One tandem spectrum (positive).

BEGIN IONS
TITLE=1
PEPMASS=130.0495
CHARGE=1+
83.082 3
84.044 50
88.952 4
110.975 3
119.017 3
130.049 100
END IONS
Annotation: The ion is C5H8NO3+. Possibly formed in the source. Observed at 2.5 min.

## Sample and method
Organism or sample type: Homo sapiens
MS platform: maXis 4G
Preparation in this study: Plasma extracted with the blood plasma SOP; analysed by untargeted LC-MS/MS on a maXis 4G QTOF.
Material: blood plasma
Clinical group: healthy
Study: Nobel twin study blood plasma
